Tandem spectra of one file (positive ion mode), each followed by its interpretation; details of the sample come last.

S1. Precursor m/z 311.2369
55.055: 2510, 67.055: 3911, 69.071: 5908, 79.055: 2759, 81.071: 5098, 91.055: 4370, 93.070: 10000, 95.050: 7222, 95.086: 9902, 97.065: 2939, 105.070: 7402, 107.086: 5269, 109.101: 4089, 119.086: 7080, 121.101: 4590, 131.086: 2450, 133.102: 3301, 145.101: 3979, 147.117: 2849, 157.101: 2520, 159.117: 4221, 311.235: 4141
Assigned ions: 119.086 C9H11+, 105.070 C8H9+, 95.086 C7H11+, 95.050 C6H7O+, 93.070 C7H9+, 69.071 C5H9+. The ion is C22H31O+. Collision energy 27.5.
Possible structures (probability): 0.07 Desogestrel, C#CC1(O)CCC2C3CCC4=CCCCC4C3C(=C)CC21CC as [M+H]+; 0.07 CC(C=CC=C(C)C1=CC2=C(C)CCCC2(C)CCC1)=CC=O as [M+H]+; 0.06 CC(C=CC=C(C)C1=CC2=C(CCC1)CCCC2(C)C)=CC=O as [M+H]+; 0.04 CC12Cc3cocc3CC1CCC1C2CCC2(C)C1CCC2(C)O as [M+H-H2O]+; 0.76 not listed

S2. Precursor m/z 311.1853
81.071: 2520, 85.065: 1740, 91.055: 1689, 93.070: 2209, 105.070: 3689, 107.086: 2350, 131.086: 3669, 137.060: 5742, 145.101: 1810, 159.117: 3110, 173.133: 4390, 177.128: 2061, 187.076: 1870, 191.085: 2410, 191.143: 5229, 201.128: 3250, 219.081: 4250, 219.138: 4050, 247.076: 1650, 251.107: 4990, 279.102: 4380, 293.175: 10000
Main product ions: 293.175 C17H25O4+, 219.138 C14H19O2+, 191.143 C13H19O+, 173.133 C13H17+, 137.060 C8H9O2+, 105.070 C8H9+. The ion is C17H27O5+. Collision energy 27.5.

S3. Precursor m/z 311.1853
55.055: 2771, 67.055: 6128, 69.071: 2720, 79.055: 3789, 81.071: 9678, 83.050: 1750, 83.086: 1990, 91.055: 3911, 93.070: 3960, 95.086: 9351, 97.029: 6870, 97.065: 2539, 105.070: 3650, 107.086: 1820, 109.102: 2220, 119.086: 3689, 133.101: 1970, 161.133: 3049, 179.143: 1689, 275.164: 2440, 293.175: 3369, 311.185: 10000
Fragment formulas: 95.086 C7H11+, 81.071 C6H9+. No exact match. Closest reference: 3-[4-methyl-1-(2-methylpropanoyl)-3-oxocyclohexyl]butanoic acid, CC(C)C(=O)C1(C(C)CC(=O)O)CCC(C)C(=O)C1 ([M+H]+ 269.1747), shifted by +42.0106 (+C2H2O). So [M+H]+ of C17H26O5. The scaffold is a hypothesis. Collision energy 27.5.

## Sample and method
Organism listed for the study: Solidago canadensis
MS platform: Q Exactive
Project: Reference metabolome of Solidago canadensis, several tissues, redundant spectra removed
